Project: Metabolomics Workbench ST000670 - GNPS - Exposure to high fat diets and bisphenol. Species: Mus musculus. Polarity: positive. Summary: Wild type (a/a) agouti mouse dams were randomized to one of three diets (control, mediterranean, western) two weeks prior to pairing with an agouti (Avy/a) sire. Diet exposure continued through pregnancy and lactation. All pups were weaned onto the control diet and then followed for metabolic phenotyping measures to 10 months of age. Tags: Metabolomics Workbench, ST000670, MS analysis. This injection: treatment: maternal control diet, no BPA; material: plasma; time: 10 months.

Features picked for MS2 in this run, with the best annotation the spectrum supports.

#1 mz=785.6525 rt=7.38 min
{146.981, 1}
{184.074, 28} = C5H15NO4P+
{579.532, 1}
{580.538, 1}
{601.517, 4}
{602.518, 2}
{725.509, 5}
{726.509, 4}
{767.637, 1}
{778.584, 1}
{783.133, 1}
{785.648, 100} = C45H90N2O6P+ precursor
Assignment: Lipid SM 40:2;O2 (C45H89N2O6P, [M+H]+); chains and positions are not fixed. (p = 0.97)

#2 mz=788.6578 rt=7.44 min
{125.000, 5} = C2H6O4P+
{184.074, 100} = C5H15NO4P+
{184.961, 4}
{185.074, 3}
{524.370, 4}
{786.092, 12}
Assignment: C44H91N3O6P+; most likely C44H87N2O6P as [M+NH4]+. No structure assigned. (p = 0.92)

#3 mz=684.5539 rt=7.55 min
{293.225, 2}
{295.242, 4} = C22H31+
{311.237, 2}
{313.254, 8} = C22H33O+
{337.274, 73} = C21H37O3+
{339.290, 22} = C21H39O3+
{385.275, 3}
{387.289, 10} = C25H39O3+
{649.518, 19} = C43H69O4+ (loss of H2O + NH3)
{667.529, 26} = C43H71O5+ (loss of NH3)
{684.557, 100} = C43H74NO5+ precursor
Assignment: DG 18:2_22:5, C43H70O5, [M+NH4]+; diacylglycerol by its class-specific fragments. Double-bond positions are not determined.

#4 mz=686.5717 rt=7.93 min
{201.160, 2}
{265.247, 3}
{289.249, 4}
{295.242, 3}
{313.252, 8} = C22H33O+
{337.271, 9} = C21H37O3+
{338.212, 3}
{339.289, 100} = C21H39O3+
{363.289, 5} = C23H39O3+
{387.287, 12} = C25H39O3+
{573.456, 3}
{627.536, 16} = C41H71O4+ (loss of C2H5NO)
{645.544, 9} = C41H73O5+ (loss of C2H3N)
{651.534, 16} = C43H71O4+ (loss of H2O + NH3)
{662.412, 5}
{662.572, 20}
{669.547, 18} = C43H73O5+ (loss of NH3)
{686.570, 75} = C43H76NO5+ precursor
Assignment: DG 40:6, C43H72O5, [M+NH4]+; diacylglycerol by its class-specific fragments. Only the total of carbons and double bonds is known.

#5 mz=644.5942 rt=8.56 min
{177.111, 1}
{236.236, 3} = C16H30N+
{252.268, 3} = C17H34N+
{264.269, 33} = C18H34N+
{282.280, 5} = C18H36NO+
{294.279, 2}
{383.331, 8}
{459.275, 3}
{516.518, 4}
{534.446, 3}
{534.526, 12} = C35H68NO2+
{574.591, 2}
{586.595, 4} = C40H76NO+ (loss of H3NaO2)
{604.602, 53}
{622.497, 2}
{622.535, 1}
{622.612, 12}
{644.597, 100} = C40H79NNaO3+ precursor
Assignment: C40H79NNaO3+; most likely C40H79NO3 as [M+Na]+. No structure assigned. (p = 0.93)

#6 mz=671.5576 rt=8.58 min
{264.270, 1}
{282.297, 1}
{339.287, 8}
{367.320, 10} = C23H43O3+
{369.330, 1}
{630.618, 9}
{631.567, 23} = C41H75O4+ (loss of HNaO)
{644.495, 1}
{644.588, 5}
{648.549, 1}
{648.575, 1}
{648.618, 2}
{649.580, 2}
{666.603, 18}
{667.158, 1}
{669.361, 1}
{669.450, 1}
{671.557, 100} = C41H76NaO5+ precursor
Assignment: Ion formula probably C41H76NaO5+.

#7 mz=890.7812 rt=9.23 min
{261.221, 2}
{313.273, 2}
{360.352, 16}
{573.488, 8} = C37H65O4+
{575.502, 50} = C37H67O4+
{577.516, 8} = C37H69O4+
{593.512, 3}
{599.502, 37}
{601.518, 4} = C39H69O4+
{617.511, 6} = C39H69O5+
{640.627, 27} = C40H82NO4+
{675.667, 3}
{837.729, 4} = C55H97O5+ (loss of 2 H2O + NH3)
{855.740, 100} = C55H99O6+ (loss of H2O + NH3)
{873.750, 19} = C55H101O7+ (loss of NH3)
{890.778, 68} = C55H104NO7+ precursor
Assignment: Composition C55H104NO7+; not identified further. Likely class: Glycerolipids. (p = 0.99)

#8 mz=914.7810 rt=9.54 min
{197.081, 3} = C10H13O4+
{277.217, 8} = C18H29O2+
{543.437, 5} = C33H60NaO4+
{599.501, 9} = C37H68NaO4+
{601.518, 13}
{603.534, 12}
{613.477, 5} = C37H66NaO5+
{615.497, 40} = C37H68NaO5+
{617.514, 14}
{786.595, 18}
{795.624, 6}
{812.601, 7}
{812.652, 28}
{840.623, 4}
{840.694, 63}
{879.736, 5}
{897.751, 65} = C55H102NaO7+ (loss of NH3)
{914.778, 100} = C55H105NNaO7+ precursor
Assignment: Composition C55H105NNaO7+; not identified further. This ion alone may not settle the call. (p = 0.92)

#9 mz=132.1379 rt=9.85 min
{55.032, 5}
{58.066, 11} = C3H8N+ (loss of C4H10O)
{62.931, 3}
{72.084, 5}
{74.063, 6}
{86.097, 77} = C5H12N+ (loss of C2H6O)
{90.089, 3}
{114.127, 5} = C7H16N+ (loss of H2O)
{115.086, 11}
{132.137, 100} = C7H18NO+ precursor
Assignment: C7H18NO+; most likely C7H17NO as [M+H]+. No structure assigned. (p = 0.91)

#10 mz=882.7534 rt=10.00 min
{547.470, 2} = C35H63O4+
{561.486, 6} = C36H65O4+
{573.487, 1} = C37H65O4+
{585.487, 21} = C38H65O4+
{587.505, 4} = C38H67O4+
{597.483, 5}
{599.500, 10} = C39H67O4+
{601.514, 2}
{611.881, 1}
{758.577, 2}
{844.734, 2} = C53H98NO6+ (loss of C3H2)
{851.693, 3}
{852.223, 3}
{852.706, 5} = C54H94NO6+ (loss of C2H6)
{859.745, 16}
{860.184, 2}
{865.724, 12} = C56H97O6+ (loss of NH3)
{882.751, 100} = C56H100NO6+ precursor
Assignment: Composition C56H100NO6+; not identified further. (p = 1.00)

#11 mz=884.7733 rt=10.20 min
{263.236, 2}
{547.470, 40} = C35H63O4+
{549.486, 73} = C35H65O4+
{573.485, 50} = C37H65O4+
{575.502, 67} = C37H67O4+
{580.826, 13}
{581.832, 5}
{585.487, 5} = C38H65O4+
{587.501, 25} = C38H67O4+
{589.514, 4}
{599.500, 13} = C39H67O4+
{601.517, 39} = C39H69O4+
{612.879, 4}
{613.891, 2}
{829.722, 6} = C53H97O6+ (loss of C3H5N)
{846.751, 17} = C53H100NO6+ (loss of C3H2)
{867.738, 10} = C56H99O6+ (loss of NH3)
{884.767, 100} = C56H102NO6+ precursor
Assignment: Composition C56H102NO6+; not identified further. (p = 0.99)

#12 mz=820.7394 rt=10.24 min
{184.074, 2}
{313.273, 2} = C19H37O3+
{509.457, 5} = C32H61O4+
{521.451, 8}
{523.469, 25} = C33H63O4+
{535.471, 8} = C34H63O4+
{537.485, 4} = C34H65O4+
{547.469, 29} = C35H63O4+
{549.487, 11} = C35H65O4+
{551.498, 6}
{563.501, 3} = C36H67O4+
{575.501, 20} = C37H67O4+
{577.515, 10} = C37H69O4+
{603.532, 2} = C39H71O4+
{749.520, 2}
{808.580, 11}
{808.736, 19}
{820.737, 100} = C51H98NO6+ precursor
Assignment: Composition C51H98NO6+; not identified further. (p = 1.00)

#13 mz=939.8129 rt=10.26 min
{59.063, 10}
{575.502, 2}
{601.515, 14}
{603.529, 1}
{623.500, 4}
{625.514, 4} = C36H69N2O6+
{905.752, 2}
{922.784, 5} = C59H104NO6+ (loss of NH3)
{936.798, 1}
{937.801, 5}
{939.810, 100} = C59H107N2O6+ precursor
Assignment: Composition C59H107N2O6+; not identified further. This ion alone may not settle the call. (p = 0.93)

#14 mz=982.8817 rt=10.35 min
{102.128, 23}
{295.244, 2}
{313.252, 2}
{337.274, 2}
{339.290, 4} = C21H39O3+
{601.519, 61} = C39H69O4+
{603.533, 11} = C39H71O4+
{623.504, 2}
{625.519, 8} = C41H69O4+
{627.535, 12} = C41H71O4+
{649.519, 23}
{651.534, 17}
{913.763, 2}
{931.773, 9}
{948.800, 25}
{965.734, 3}
{982.876, 100} = C63H116NO6+ precursor
Assignment: Composition C63H116NO6+; not identified further. (p = 0.93)

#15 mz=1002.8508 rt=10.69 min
{577.512, 3}
{627.528, 3}
{653.551, 3} = C43H73O4+
{655.563, 12} = C43H75O4+
{679.564, 4} = C45H75O4+
{681.582, 3}
{701.543, 3}
{935.800, 2}
{943.802, 2}
{952.832, 13} = C61H110NO6+ (loss of C4H2)
{957.784, 75} = C63H105O6+ (loss of C2H7N)
{957.863, 11}
{960.710, 3}
{960.801, 30} = C62H106NO6+ (loss of C3H6)
{960.889, 52}
{961.816, 2}
{985.815, 6} = C65H109O6+ (loss of NH3)
{1002.843, 100} = C65H112NO6+ precursor
Assignment: Composition C65H112NO6+; not identified further. (p = 0.91)

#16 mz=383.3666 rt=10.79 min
{133.101, 4} = C10H13+
{135.116, 8} = C10H15+
{147.116, 15} = C11H15+
{149.131, 7} = C11H17+
{159.116, 3}
{161.131, 15} = C12H17+
{163.146, 4}
{175.147, 9} = C13H19+
{189.163, 4} = C14H21+
{201.163, 4} = C15H21+
{203.179, 3}
{215.178, 7} = C16H23+
{243.210, 6} = C18H27+
{257.224, 4}
{273.256, 4}
{287.276, 4}
{369.350, 100} = C27H45+ (loss of CH2)
{383.365, 93} = C28H47+ precursor
Assignment: Composition C28H47+; not identified further. Likely class: Steroids and steroid derivatives. (p = 0.97).
Chance of each structure for C28H48O [M+H-H2O]+: Campesterol, CC(C)C(C)CCC(C)C1CCC2C3CC=C4CC(O)CCC4(C)C3CCC12C (8%); CCC(C)CCCC(C)C1CCC2C3CC=C4CC(O)CCC4(C)C3CCC12C (4%); something else (88%)

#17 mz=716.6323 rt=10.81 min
{147.116, 2}
{161.132, 3}
{369.351, 100} = C27H45+
{383.366, 22} = C28H47+
{704.633, 6}
{716.632, 26} = C49H82NO2+ precursor
Assignment: [M+NH4]+ of CE 22:5, C49H78O2 (rule-based lipid annotation).

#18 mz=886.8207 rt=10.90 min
{587.539, 3}
{589.555, 100} = C39H73O3+
{591.569, 5} = C39H75O3+
{599.503, 13}
{869.795, 24} = C57H105O5+ (loss of NH3)
{883.772, 3}
{886.822, 59} = C57H108NO5+ precursor
Assignment: Ion formula probably C57H108NO5+.

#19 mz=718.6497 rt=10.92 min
{135.118, 3}
{147.118, 3}
{149.130, 3}
{161.132, 4} = C12H17+
{175.147, 2}
{189.163, 2}
{217.197, 2}
{287.275, 3}
{369.351, 49} = C27H45+
{397.382, 100} = C29H49+
{589.556, 22} = C42H71N+•
{701.629, 3}
{718.647, 36} = C49H84NO2+ precursor
Assignment: Composition C49H84NO2+; not identified further. Likely class: Steroids and steroid derivatives. (p = 1.00)

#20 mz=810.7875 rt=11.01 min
{184.073, 7}
{369.352, 18} = C27H45+
{370.355, 3}
{537.524, 100} = C35H69O3+
{551.503, 13}
{565.554, 9} = C37H73O3+
{750.579, 8}
{793.764, 9} = C51H101O5+ (loss of NH3)
{810.790, 25} = C51H104NO5+ precursor
Assignment: Ion formula probably C51H104NO5+.

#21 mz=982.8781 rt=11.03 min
{593.553, 2}
{597.488, 2} = C39H65O4+
{599.501, 7} = C39H67O4+
{605.552, 3} = C39H73O4+
{631.565, 3} = C41H75O4+
{633.582, 2} = C41H77O4+
{653.550, 1} = C43H73O4+
{655.565, 3} = C43H75O4+
{659.598, 2} = C43H79O4+
{681.582, 2} = C45H77O4+
{683.595, 6} = C45H79O4+
{685.612, 13} = C45H81O4+
{687.629, 3} = C45H83O4+
{892.779, 5}
{892.835, 8} = C56H110NO6+ (loss of C7H6)
{965.730, 1}
{965.852, 11} = C63H113O6+ (loss of NH3)
{982.879, 100} = C63H116NO6+ precursor
Assignment: Composition C63H116NO6+; not identified further. Likely class: Glycerolipids. (p = 0.99)

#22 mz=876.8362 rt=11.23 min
{537.524, 4}
{563.540, 6} = C37H71O3+
{565.554, 100} = C37H73O3+
{577.517, 26} = C37H69O4+
{579.568, 5} = C38H75O3+
{591.570, 80} = C39H75O3+
{593.585, 3}
{605.549, 3}
{619.595, 2}
{847.807, 4} = C55H107O5+ (loss of CH3N)
{864.831, 18}
Assignment: C56H110NO5+; most likely C56H106O5 as [M+NH4]+. No structure assigned. (p = 0.98)

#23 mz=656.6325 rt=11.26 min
{135.116, 5} = C10H15+
{147.115, 4}
{161.134, 5}
{175.148, 3}
{189.164, 3}
{193.196, 2}
{233.225, 2}
{327.051, 2}
{369.350, 100} = C27H45+
{429.371, 3}
{478.390, 22}
{565.556, 92} = C40H71N+•
{656.631, 12} = C44H82NO2+ precursor
Assignment: Composition C44H82NO2+; not identified further. Likely class: Steroids and steroid derivatives. (p = 1.00)

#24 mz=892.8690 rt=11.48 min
{551.500, 3}
{565.554, 18} = C37H73O3+
{577.518, 14}
{591.570, 19} = C39H75O3+
{593.586, 100} = C39H77O3+
{605.550, 9}
{619.602, 99} = C41H79O3+
{875.842, 18} = C57H111O5+ (loss of NH3)
{892.868, 77} = C57H114NO5+ precursor
Assignment: Composition C57H114NO5+; not identified further. Likely class: Glycerolipids. (p = 1.00)

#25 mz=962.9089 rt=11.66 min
{565.537, 1}
{577.517, 24} = C37H69O4+
{579.572, 2} = C38H75O3+
{591.550, 3}
{593.583, 1} = C39H77O3+
{605.550, 5} = C39H73O4+
{607.601, 9} = C40H79O3+
{619.603, 5} = C41H79O3+
{633.600, 7}
{635.600, 1} = C41H79O4+
{647.631, 2} = C43H83O3+
{661.612, 4} = C43H81O4+
{663.627, 26} = C43H83O4+
{689.643, 21} = C45H85O4+
{889.855, 2} = C58H113O5+ (loss of C3H7NO)
{906.754, 1}
{906.883, 9} = C58H116NO5+ (loss of C3H4O)
{962.911, 100} = C61H120NO6+ precursor
Assignment: Composition C61H120NO6+; not identified further. (p = 1.00)

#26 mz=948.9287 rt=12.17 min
{563.541, 1}
{565.553, 2}
{577.516, 1}
{579.533, 3} = C37H71O4+
{591.569, 5} = C39H75O3+
{593.584, 8} = C39H77O3+
{605.548, 8}
{607.563, 3} = C39H75O4+
{619.600, 23} = C41H79O3+
{621.616, 50} = C41H81O3+
{633.579, 13}
{647.631, 54} = C43H83O3+
{649.647, 57} = C43H85O3+
{661.614, 3}
{675.663, 53} = C45H87O3+
{931.902, 18} = C61H119O5+ (loss of NH3)
{948.929, 100} = C61H122NO5+ precursor
Assignment: Ion formula probably C61H122NO5+.
